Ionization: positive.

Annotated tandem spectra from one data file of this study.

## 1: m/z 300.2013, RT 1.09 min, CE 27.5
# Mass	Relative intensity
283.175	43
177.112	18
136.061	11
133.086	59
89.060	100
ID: Best structure, with high confidence: Hexaethylene glycol, OCCOCCOCCOCCOCCOCCO (C12H26O7, [M+NH4]+). Likely class: Organooxygen compounds. Confidence 0.94.
Assigned peaks: m/z 89.060 C4H9O2+; m/z 133.086 C6H13O3+ loss of C6H17NO4; m/z 283.175 C12H27O7+ loss of NH3
Chance of each structure for C12H26O7 [M+NH4]+: Hexaethylene glycol, OCCOCCOCCOCCOCCOCCO (0.94); something else (0.06)

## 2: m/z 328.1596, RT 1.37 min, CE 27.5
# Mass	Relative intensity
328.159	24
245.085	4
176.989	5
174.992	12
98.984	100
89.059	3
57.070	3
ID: Not annotated.

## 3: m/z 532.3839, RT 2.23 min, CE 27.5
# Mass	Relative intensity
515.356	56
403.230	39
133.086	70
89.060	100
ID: The ion is C28H54NO8+. Confidence 0.96.
Assigned peaks: m/z 515.356 C28H51O8+ loss of NH3
Chance of each structure for C28H50O8 [M+NH4]+: CC(C)(C)CC(C)(C)c1ccc(OCCOCCOCCOCCOCCOCCOCCO)cc1 (0.33); CCCCCCCCc1ccc(OCCOCCOCCOCCOCCOCCOCCO)cc1 (0.05); something else (0.62)

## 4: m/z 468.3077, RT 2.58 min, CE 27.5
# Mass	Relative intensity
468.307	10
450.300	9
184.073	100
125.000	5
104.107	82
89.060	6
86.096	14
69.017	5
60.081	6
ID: LPC 14:0, C22H46NO7P, [M+H]+; lysophosphatidylcholine by its class-specific fragments. The spectrum gives chain length, not branching or attachment site.
Assigned peaks: m/z 60.081 C3H10N+; m/z 86.096 C5H12N+; m/z 89.060 C4H9O2+; m/z 104.107 C5H14NO+; m/z 125.000 C2H6O4P+; m/z 468.307 precursor

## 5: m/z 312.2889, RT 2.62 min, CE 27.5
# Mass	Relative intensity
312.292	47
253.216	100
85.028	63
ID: The ion is C19H38NO2+. Confidence 0.98.
Assigned peaks: m/z 85.028 C4H5O2+; m/z 253.216 C16H29O2+ loss of C3H9N; m/z 312.292 precursor

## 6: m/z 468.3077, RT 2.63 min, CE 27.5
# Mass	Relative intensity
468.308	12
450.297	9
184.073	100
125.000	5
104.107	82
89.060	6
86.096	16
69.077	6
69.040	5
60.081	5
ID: lysophosphatidylcholine; LPC 14:0; C22H46NO7P; [M+H]+.
Assigned peaks: m/z 60.081 C3H10N+; m/z 86.096 C5H12N+; m/z 89.060 C4H9O2+; m/z 104.107 C5H14NO+; m/z 125.000 C2H6O4P+; m/z 450.297 C22H45NO6P+ loss of H2O; m/z 468.308 precursor

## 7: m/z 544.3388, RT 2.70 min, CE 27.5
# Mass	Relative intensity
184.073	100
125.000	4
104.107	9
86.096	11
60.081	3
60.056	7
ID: lysophosphatidylcholine; LPC 20:4; C28H50NO7P; [M+H]+. The chain is known only by its carbons and double bonds.
Assigned peaks: m/z 86.096 C5H12N+; m/z 104.107 C5H14NO+; m/z 125.000 C2H6O4P+

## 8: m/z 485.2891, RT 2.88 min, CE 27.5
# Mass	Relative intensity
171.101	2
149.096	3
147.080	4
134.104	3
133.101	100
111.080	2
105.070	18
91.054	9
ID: [M+H]+ of C29H40O6; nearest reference CCCc1ccc(C2OC(C(O)CO)C3OC(c4ccc(CCC)cc4)OC(CCC)C3O2)cc1, or a close isomer.
Assigned peaks: m/z 91.054 C7H7+; m/z 105.070 C8H9+; m/z 111.080 C7H11O+; m/z 133.101 C10H13+; m/z 147.080 C10H11O+; m/z 149.096 C10H13O+

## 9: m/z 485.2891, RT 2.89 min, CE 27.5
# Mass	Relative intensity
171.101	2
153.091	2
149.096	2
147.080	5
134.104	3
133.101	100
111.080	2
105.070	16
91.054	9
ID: [M+H]+ of C29H40O6; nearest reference CCCc1ccc(C2OC(C(O)CO)C3OC(c4ccc(CCC)cc4)OC(CCC)C3O2)cc1, or a close isomer.
Assigned peaks: m/z 91.054 C7H7+; m/z 105.070 C8H9+; m/z 111.080 C7H11O+; m/z 133.101 C10H13+; m/z 147.080 C10H11O+; m/z 149.096 C10H13O+; m/z 153.091 C9H13O2+

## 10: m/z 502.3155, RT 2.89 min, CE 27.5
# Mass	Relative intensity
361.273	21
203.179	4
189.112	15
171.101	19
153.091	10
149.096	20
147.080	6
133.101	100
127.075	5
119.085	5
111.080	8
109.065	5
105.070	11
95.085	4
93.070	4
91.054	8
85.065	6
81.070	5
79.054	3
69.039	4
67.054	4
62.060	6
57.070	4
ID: The ion is C29H44NO6+. Confidence 0.99.
Assigned peaks: m/z 67.054 C5H7+; m/z 81.070 C6H9+; m/z 85.065 C5H9O+; m/z 91.054 C7H7+; m/z 93.070 C7H9+; m/z 95.085 C7H11+; m/z 105.070 C8H9+; m/z 109.065 C7H9O+; m/z 111.080 C7H11O+; m/z 119.085 C9H11+; m/z 127.075 C7H11O2+; m/z 133.101 C10H13+; m/z 147.080 C10H11O+; m/z 149.096 C10H13O+; m/z 153.091 C9H13O2+; m/z 171.101 C9H15O3+; m/z 189.112 C9H17O4+; m/z 361.273 C23H37O3+ loss of C6H7NO3

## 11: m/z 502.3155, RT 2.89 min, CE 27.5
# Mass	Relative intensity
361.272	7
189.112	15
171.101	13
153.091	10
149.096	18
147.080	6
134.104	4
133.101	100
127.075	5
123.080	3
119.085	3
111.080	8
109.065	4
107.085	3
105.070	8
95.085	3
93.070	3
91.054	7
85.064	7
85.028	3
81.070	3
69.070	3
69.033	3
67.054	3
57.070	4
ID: C29H40O6, [M+NH4]+: c1cc(C2OC(C(O)CO)C3OC(c4ccc(CCC)cc4)OC(CCC)C3O2)ccc1CCC or an isomer (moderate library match). Class: Benzenoids > Benzene and substituted derivatives.
Assigned peaks: m/z 85.064 C5H9O+; m/z 91.054 C7H7+; m/z 105.070 C8H9+; m/z 109.065 C7H9O+; m/z 133.101 C10H13+; m/z 147.080 C10H11O+; m/z 149.096 C10H13O+; m/z 153.091 C9H13O2+; m/z 171.101 C9H15O3+; m/z 189.112 C9H17O4+

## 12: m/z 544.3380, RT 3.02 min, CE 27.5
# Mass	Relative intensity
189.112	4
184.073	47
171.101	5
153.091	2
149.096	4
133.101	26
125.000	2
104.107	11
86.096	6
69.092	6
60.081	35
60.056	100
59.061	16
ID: [M+H]+ of LPC 20:4, C28H50NO7P (rule-based lipid annotation).
Assigned peaks: m/z 60.081 C3H10N+; m/z 86.096 C5H12N+; m/z 104.107 C5H14NO+; m/z 133.101 C10H13+; m/z 149.096 C10H13O+; m/z 171.101 C9H15O3+

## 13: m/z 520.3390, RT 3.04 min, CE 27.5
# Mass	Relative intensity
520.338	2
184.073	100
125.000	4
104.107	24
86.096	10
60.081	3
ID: Level 3: LPC 18:2 | C26H50NO7P | [M+H]+.
Assigned peaks: m/z 86.096 C5H12N+; m/z 104.107 C5H14NO+; m/z 125.000 C2H6O4P+; m/z 520.338 precursor

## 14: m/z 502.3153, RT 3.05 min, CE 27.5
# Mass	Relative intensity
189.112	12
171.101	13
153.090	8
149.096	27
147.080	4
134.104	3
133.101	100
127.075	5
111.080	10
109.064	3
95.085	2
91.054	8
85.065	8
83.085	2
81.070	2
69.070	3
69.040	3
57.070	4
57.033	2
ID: C29H40O6, [M+NH4]+: CCCc1ccc(C2OC(C(O)CO)C3OC(c4ccc(CCC)cc4)OC(CCC)C3O2)cc1 or an isomer (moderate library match). Compound class: Benzene and substituted derivatives.
Assigned peaks: m/z 85.065 C5H9O+; m/z 91.054 C7H7+; m/z 109.064 C7H9O+; m/z 133.101 C10H13+; m/z 147.080 C10H11O+; m/z 149.096 C10H13O+; m/z 153.090 C9H13O2+; m/z 171.101 C9H15O3+; m/z 189.112 C9H17O4+

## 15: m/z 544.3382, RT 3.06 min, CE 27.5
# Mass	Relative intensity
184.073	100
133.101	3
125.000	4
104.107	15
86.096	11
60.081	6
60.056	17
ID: lysophosphatidylcholine; LPC 20:4; C28H50NO7P; [M+H]+.
Assigned peaks: m/z 60.081 C3H10N+; m/z 86.096 C5H12N+; m/z 104.107 C5H14NO+; m/z 125.000 C2H6O4P+

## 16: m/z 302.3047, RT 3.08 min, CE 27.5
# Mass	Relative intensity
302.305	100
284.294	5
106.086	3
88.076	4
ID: The ion is C18H40NO2+. Confidence 1.00.
Assigned peaks: m/z 284.294 C18H38NO+ loss of H2O; m/z 302.305 precursor

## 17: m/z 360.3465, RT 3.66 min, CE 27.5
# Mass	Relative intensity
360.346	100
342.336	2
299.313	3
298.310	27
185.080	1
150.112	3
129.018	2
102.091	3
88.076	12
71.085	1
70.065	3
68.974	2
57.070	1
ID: C21H46NO3+; most likely C21H45NO3 as [M+H]+. No structure assigned. Likely class: Organonitrogen compounds. Confidence 0.97.
Assigned peaks: m/z 57.070 C4H9+; m/z 70.065 C4H8N+; m/z 71.085 C5H11+; m/z 88.076 C4H10NO+; m/z 102.091 C5H12NO+; m/z 150.112 C6H16NO3+; m/z 298.310 C19H40NO+ loss of C2H6O2; m/z 342.336 C21H44NO2+ loss of H2O; m/z 360.346 precursor
Chance of each structure for C21H45NO3 [M+H]+: CCCCCCCCCCCCCCCN(CCO)CCOCCO (in silico) (0.22); something else (0.78)

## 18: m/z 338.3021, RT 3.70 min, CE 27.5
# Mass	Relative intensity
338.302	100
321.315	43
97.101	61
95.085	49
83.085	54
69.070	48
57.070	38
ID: The ion is C19H41NNaO2+. Another ion of the same compound would help confirm this. Confidence 0.98.
Assigned peaks: m/z 57.070 C4H9+; m/z 69.070 C5H9+; m/z 83.085 C6H11+; m/z 95.085 C7H11+; m/z 97.101 C7H13+; m/z 338.302 precursor
